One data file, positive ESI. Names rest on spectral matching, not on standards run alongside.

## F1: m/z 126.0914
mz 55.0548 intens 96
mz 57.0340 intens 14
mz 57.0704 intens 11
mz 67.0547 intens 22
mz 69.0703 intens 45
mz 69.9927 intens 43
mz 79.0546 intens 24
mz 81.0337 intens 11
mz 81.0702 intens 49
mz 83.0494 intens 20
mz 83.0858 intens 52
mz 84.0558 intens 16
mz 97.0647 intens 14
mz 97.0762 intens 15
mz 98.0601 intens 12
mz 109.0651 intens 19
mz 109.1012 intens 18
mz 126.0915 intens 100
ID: Main product ions: 83.0858 C6H11+, 81.0702 C6H9+, 79.0546 C6H7+, 69.0703 C5H9+, 67.0547 C5H7+, 55.0548 C4H7+. Ion formula C7H12NO+; adduct and structure open. tR 0.1 min.

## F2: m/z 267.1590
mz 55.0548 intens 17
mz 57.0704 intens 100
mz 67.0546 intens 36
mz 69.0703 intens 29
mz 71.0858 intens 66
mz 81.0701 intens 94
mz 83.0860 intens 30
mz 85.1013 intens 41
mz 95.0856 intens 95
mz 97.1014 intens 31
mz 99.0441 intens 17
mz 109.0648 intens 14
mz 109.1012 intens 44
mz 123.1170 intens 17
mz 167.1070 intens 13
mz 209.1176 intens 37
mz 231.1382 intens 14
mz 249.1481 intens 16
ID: Assigned ions: 95.0856 C7H11+, 81.0701 C6H9+, 57.0704 C4H9+. Ion formula C15H23O4+; adduct and structure open. tR 0.2 min.

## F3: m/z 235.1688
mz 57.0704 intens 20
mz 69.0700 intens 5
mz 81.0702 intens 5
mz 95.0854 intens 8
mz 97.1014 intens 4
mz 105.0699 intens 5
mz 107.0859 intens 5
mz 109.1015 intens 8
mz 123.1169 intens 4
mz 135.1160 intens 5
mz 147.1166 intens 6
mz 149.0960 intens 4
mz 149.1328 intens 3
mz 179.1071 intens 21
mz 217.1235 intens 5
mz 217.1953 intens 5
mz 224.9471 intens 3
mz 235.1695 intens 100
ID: Main product ions: 179.1071 C11H15O2+, 95.0854 C7H11+, 57.0704 C4H9+. Ion C15H23O2+, likely [M+H]+ of C15H22O2; structure open. tR 0.2 min.
Candidates for C15H22O2 [M+H]+, with the chance of each: 3,5-Ditert-butyl-4-hydroxybenzaldehyde, CC(C)(C)c1cc(C=O)cc(C(C)(C)C)c1O, p=0.11; 3,5-Di-tert-butylsalicylaldehyde, CC(C)(C)c1cc(C=O)c(O)c(C(C)(C)C)c1, p=0.11; 3,5-Di-tert-butylbenzoic acid, CC(C)(C)c1cc(C(=O)O)cc(C(C)(C)C)c1, p=0.04; something else, p=0.74

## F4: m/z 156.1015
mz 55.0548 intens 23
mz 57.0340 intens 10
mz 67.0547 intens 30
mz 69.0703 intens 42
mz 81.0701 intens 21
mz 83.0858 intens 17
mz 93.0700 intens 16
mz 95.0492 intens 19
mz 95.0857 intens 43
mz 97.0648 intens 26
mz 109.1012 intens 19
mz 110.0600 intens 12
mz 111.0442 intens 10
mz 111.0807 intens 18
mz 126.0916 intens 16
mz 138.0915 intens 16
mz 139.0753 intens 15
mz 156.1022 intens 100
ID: Assigned ions: 97.0648 C6H9O+, 95.0857 C7H11+, 81.0701 C6H9+, 69.0703 C5H9+, 67.0547 C5H7+, 55.0548 C4H7+. Ion formula C8H14NO2+; adduct and structure open. tR 0.2 min.

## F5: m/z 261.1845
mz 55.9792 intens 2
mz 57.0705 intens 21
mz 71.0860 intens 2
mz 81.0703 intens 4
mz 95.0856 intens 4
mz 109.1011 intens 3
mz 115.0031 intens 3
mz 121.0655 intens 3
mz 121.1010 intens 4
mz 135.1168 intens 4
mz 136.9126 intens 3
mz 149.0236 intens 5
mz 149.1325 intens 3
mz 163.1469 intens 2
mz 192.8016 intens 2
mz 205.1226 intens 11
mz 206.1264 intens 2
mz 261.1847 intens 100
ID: Ion formula C17H25O2+; adduct and structure open. tR 0.3 min.
Candidates for C17H24O2 [M+H]+, with the chance of each: 1-(3,5-ditert-butyl-4-hydroxyphenyl)prop-2-en-1-one, C=CC(=O)c1cc(C(C)(C)C)c(O)c(C(C)(C)C)c1, p=0.08; 6,8-ditert-butyl-3,4-dihydrochromen-2-one, CC(C)(C)c1cc2c(c(C(C)(C)C)c1)OC(=O)CC2, p=0.03; CC(=O)c1cc(C(C)(C)C)c(C=O)c(C(C)(C)C)c1 (in silico), p=0.03; something else, p=0.86

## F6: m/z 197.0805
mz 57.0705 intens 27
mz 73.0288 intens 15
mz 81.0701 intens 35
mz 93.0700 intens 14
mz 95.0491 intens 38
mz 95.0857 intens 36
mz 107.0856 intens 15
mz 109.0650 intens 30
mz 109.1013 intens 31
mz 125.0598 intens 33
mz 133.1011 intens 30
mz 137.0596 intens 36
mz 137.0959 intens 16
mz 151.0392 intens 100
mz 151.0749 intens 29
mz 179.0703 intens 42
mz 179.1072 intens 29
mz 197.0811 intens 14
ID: Peaks explained: 179.0703 C10H11O3+, 151.0392 C8H7O3+, 95.0857 C7H11+, 95.0491 C6H7O+. Ion C10H13O4+, likely [M+H]+ of C10H12O4; structure open. tR 0.4 min.
Candidates for C10H12O4 [M+H]+, with the chance of each: COc1ccc(O)c(C(=O)CCO)c1 (in silico), p=0.14; COc1ccc(C(=O)CCO)c(O)c1 (in silico), p=0.04; something else, p=0.82

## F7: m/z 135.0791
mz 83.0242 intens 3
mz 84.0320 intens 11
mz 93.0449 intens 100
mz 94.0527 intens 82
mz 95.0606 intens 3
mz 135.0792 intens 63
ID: No annotation. tR 0.4 min.

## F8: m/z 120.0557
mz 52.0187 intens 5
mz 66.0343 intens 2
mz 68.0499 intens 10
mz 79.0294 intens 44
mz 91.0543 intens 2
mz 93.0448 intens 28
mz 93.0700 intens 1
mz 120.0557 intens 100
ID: Ion formula C6H6N3+; adduct and structure open. tR 0.4 min.

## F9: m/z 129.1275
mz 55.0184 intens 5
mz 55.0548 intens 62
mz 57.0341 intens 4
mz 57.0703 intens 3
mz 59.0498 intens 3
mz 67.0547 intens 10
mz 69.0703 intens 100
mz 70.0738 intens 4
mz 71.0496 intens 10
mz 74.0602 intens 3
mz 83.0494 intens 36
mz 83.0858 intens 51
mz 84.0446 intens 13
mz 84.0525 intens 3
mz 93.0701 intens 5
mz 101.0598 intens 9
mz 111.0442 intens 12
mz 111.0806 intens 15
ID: Ion C8H17O+, likely [M+H]+ of C8H16O; structure open. tR 0.4 min.
Candidates for C8H16O [M+H]+, with the chance of each: 1-Octen-3-ol, C=CC(O)CCCCC, p=0.11; 3,4-dimethylhexanal, CCC(C)C(C)CC=O, p=0.03; something else, p=0.86

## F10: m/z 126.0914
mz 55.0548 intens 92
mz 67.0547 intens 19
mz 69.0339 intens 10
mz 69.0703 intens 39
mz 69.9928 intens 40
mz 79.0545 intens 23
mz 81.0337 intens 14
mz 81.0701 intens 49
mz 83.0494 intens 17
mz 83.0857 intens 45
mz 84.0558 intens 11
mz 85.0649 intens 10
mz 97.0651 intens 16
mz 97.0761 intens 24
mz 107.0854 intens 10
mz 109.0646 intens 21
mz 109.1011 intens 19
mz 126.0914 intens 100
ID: Ion formula C7H12NO+; adduct and structure open. tR 0.5 min.

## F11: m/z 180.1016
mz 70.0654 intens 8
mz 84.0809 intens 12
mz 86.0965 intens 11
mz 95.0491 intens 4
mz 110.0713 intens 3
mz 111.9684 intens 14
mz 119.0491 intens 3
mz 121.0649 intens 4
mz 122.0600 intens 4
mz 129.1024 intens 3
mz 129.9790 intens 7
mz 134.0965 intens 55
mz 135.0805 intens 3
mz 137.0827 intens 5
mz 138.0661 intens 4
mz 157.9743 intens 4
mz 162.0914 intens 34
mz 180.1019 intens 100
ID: Ion C10H14NO2+, likely [M+H]+ of C10H13NO2; structure open. tR 0.6 min.

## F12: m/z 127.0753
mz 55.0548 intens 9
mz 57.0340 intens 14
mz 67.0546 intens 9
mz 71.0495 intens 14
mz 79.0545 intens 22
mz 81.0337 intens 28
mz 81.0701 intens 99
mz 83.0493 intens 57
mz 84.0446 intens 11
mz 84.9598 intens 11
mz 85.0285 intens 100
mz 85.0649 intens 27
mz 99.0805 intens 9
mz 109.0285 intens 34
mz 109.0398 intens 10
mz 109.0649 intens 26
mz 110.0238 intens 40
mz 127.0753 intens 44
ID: Ion formula C7H11O2+; adduct and structure open. tR 0.6 min.

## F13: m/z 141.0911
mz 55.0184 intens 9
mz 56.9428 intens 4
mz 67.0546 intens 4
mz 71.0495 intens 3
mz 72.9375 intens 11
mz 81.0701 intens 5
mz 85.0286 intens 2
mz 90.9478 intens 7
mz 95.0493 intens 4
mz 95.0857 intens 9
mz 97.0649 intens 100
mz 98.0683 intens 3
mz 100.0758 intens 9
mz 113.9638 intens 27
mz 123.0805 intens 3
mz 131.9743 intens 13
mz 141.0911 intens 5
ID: Fragments: 97.0649 C6H9O+, 55.0184 C3H3O+. Ion formula C8H13O2+; adduct and structure open. tR 0.6 min.

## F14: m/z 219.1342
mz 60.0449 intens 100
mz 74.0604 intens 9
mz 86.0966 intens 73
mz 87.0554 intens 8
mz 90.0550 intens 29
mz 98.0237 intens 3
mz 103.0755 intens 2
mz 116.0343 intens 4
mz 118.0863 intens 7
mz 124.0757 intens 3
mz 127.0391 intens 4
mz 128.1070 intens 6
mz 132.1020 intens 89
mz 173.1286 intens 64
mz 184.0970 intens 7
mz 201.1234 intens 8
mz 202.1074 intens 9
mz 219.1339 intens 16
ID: [M+H]+ of Serylleucine (C9H18N2O4); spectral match. CC(C)CC(NC(=O)C(N)CO)C(=O)O The spectrum does not separate it from Ser-Ile (CCC(C)C(NC(=O)C(N)CO)C(=O)O). Class: Carboxylic acids and derivatives. tR 0.6 min.

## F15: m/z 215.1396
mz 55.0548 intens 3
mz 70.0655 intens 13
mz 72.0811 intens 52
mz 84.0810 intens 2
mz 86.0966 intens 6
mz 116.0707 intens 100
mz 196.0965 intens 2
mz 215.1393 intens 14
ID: Valylproline, C10H18N2O3, [M+H]+, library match (level 2). SMILES CC(C)C(N)C(=O)N1CCCC1C(=O)O. Class: Organic acids and derivatives / Carboxylic acids and derivatives. tR 0.6 min.

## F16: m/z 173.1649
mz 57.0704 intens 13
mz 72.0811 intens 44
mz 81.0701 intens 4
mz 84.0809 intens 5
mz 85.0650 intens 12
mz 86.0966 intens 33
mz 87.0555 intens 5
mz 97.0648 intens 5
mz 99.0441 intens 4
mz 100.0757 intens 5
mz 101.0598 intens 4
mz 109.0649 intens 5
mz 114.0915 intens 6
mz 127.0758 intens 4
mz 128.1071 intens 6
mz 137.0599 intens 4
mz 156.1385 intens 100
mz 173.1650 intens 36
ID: Assigned ions: 156.1385 C9H18NO+, 128.1071 C7H14NO+, 86.0966 C5H12N+, 85.0650 C5H9O+, 72.0811 C4H10N+, 57.0704 C4H9+. Ion C9H21N2O+, likely [M+H]+ of C9H20N2O; structure open. Class: Carboximidic acids and derivatives. tR 0.6 min.

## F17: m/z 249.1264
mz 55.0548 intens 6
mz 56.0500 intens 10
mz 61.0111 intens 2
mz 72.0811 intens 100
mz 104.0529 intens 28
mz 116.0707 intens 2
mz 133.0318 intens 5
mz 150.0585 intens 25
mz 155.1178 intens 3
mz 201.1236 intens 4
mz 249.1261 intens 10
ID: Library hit: CSCCC(NC(=O)C(N)C(C)C)C(=O)O; C10H20N2O3S; [M+H]+. A positional isomer or stereoisomer could give the same spectrum. tR 0.6 min.

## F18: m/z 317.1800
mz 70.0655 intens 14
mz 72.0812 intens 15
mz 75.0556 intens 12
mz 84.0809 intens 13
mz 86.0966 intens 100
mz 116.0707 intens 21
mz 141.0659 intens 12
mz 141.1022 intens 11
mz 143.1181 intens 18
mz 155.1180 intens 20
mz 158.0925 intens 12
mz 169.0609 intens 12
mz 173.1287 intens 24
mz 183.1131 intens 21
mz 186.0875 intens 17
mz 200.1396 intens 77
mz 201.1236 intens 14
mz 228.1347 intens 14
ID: Assigned ions: 200.1396 C9H18N3O2+, 173.1287 C8H17N2O2+, 116.0707 C5H10NO2+, 86.0966 C5H12N+. Ion C13H25N4O5+, likely [M+H]+ of C13H24N4O5; structure open. tR 0.6 min.

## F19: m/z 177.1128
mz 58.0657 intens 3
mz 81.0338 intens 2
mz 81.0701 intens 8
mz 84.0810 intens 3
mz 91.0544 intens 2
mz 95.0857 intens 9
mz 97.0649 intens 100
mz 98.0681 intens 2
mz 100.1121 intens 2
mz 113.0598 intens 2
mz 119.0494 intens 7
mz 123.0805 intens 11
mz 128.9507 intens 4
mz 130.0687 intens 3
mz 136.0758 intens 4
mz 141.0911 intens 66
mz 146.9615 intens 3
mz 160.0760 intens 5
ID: Ion C8H17O4+, likely [M+H]+ of C8H16O4; structure open. tR 0.6 min.
Candidates for C8H16O4 [M+H]+, with the chance of each: CC(O)C1(O)CCC(O)OC1C (in silico), p=0.18; 2,3-Dihydropyrenophorolic acid, CC(O)CCC(O)CCC(=O)O, p=0.04; something else, p=0.78

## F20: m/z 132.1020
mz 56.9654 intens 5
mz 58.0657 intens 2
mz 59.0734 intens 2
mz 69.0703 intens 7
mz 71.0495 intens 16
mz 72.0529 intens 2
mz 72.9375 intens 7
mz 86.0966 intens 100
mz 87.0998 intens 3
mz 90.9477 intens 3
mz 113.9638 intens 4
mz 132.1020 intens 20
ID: Main product ions: 86.0966 C5H12N+, 71.0495 C4H7O+, 69.0703 C5H9+. Ion formula C6H14NO2+; adduct and structure open. Class: Carboxylic acids and derivatives. May be an in-source fragment. tR 0.7 min.

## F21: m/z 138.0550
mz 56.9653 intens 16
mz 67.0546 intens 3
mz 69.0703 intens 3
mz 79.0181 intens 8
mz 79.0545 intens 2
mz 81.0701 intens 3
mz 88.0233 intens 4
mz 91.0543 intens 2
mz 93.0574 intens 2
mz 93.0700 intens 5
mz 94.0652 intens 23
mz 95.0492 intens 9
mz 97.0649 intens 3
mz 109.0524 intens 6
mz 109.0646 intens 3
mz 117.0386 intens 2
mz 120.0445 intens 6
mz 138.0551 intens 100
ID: Ion formula C7H8NO2+; adduct and structure open. tR 0.7 min.

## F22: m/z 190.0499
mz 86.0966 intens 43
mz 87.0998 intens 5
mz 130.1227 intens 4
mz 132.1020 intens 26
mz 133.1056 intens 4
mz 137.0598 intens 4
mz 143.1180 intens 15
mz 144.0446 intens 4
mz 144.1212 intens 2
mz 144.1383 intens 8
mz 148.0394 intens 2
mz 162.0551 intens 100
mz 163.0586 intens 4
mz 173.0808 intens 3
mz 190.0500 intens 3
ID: Ion C10H8NO3+, likely [M+H]+ of C10H7NO3; structure open. Class: Quinolines and derivatives. tR 0.7 min.
Candidates for C10H7NO3 [M+H]+, with the chance of each: Kynurenic acid, O=C(O)c1cc(=O)c2ccccc2[nH]1, p=0.30; 8-hydroxy-2-quinolinecarboxylic acid, O=C(O)c1ccc2cccc(O)c2n1, p=0.09; something else, p=0.61

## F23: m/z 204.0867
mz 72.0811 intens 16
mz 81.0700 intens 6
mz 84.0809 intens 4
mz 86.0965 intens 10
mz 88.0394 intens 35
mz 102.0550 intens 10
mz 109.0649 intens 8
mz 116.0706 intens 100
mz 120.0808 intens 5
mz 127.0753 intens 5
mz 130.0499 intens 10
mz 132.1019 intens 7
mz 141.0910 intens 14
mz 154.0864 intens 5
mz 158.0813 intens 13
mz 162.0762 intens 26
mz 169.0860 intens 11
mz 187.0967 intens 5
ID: Ion formula C8H14NO5+; adduct and structure open. tR 0.8 min.

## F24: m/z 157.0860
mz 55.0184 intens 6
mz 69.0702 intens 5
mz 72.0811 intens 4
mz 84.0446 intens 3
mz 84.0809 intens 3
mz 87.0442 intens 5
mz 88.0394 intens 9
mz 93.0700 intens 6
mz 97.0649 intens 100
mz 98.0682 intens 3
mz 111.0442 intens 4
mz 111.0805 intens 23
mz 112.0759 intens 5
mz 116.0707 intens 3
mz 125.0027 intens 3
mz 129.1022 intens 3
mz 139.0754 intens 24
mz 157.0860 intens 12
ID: Assigned ions: 139.0754 C8H11O2+, 111.0805 C7H11O+, 97.0649 C6H9O+, 55.0184 C3H3O+. Ion formula C8H13O3+; adduct and structure open. tR 0.8 min.

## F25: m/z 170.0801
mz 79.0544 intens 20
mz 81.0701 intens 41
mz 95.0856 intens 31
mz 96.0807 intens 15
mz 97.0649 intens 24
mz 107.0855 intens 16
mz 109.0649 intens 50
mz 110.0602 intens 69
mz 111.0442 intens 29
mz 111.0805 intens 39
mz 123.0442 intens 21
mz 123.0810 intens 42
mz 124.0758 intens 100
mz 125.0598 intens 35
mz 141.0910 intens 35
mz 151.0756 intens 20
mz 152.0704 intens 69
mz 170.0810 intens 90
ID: Fragment formulas: 152.0704 C8H10NO2+, 124.0758 C7H10NO+, 110.0602 C6H8NO+. Ion formula C8H12NO3+; adduct and structure open. tR 0.8 min.

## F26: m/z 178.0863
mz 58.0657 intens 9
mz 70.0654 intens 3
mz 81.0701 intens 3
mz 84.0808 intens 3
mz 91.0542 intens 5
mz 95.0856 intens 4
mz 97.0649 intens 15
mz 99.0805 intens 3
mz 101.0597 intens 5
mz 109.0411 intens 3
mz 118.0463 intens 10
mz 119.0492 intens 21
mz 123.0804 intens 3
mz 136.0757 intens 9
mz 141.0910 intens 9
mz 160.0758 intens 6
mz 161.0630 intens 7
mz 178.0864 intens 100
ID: Ion formula C10H12NO2+; adduct and structure open. tR 0.8 min.
Candidates for C10H13NO3 [M+H-H2O]+, with the chance of each: N-Acetyldopamine, CC(=O)NCCc1ccc(O)c(O)c1, p=0.19; something else, p=0.81

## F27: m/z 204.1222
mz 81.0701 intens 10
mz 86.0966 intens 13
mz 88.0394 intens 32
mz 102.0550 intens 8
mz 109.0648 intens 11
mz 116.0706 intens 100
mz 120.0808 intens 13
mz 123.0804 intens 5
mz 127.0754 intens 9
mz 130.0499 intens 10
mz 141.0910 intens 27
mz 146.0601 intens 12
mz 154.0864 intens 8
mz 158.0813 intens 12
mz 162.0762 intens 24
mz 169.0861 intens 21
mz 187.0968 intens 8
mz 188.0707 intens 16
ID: Ion formula C9H18NO4+; adduct and structure open. Class: Carboxylic acids and derivatives. tR 0.9 min.

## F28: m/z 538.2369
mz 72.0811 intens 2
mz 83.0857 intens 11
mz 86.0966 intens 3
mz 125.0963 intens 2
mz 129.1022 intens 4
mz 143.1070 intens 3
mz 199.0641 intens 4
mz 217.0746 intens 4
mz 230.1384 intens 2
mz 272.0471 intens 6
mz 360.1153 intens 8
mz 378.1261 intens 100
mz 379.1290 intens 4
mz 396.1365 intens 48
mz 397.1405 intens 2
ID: Unassigned. tR 0.9 min.

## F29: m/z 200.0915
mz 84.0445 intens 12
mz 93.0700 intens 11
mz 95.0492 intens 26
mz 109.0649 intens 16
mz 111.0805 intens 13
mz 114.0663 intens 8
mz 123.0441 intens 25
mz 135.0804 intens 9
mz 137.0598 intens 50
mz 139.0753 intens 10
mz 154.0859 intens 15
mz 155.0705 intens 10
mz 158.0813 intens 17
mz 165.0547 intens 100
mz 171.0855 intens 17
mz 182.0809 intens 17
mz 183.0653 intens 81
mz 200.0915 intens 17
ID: Ion formula C9H14NO4+; adduct and structure open. tR 0.9 min.

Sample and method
Species: Homo sapiens
MS platform: Q Exactive
Sample: extract: ethanol-water (9:1); method: C18 positive ESI, Q Exactive; clinical group: healthy; material: feces
Study: Amerindians UrbanizationGradient
Tags: feces, urine, skin, urban
Repository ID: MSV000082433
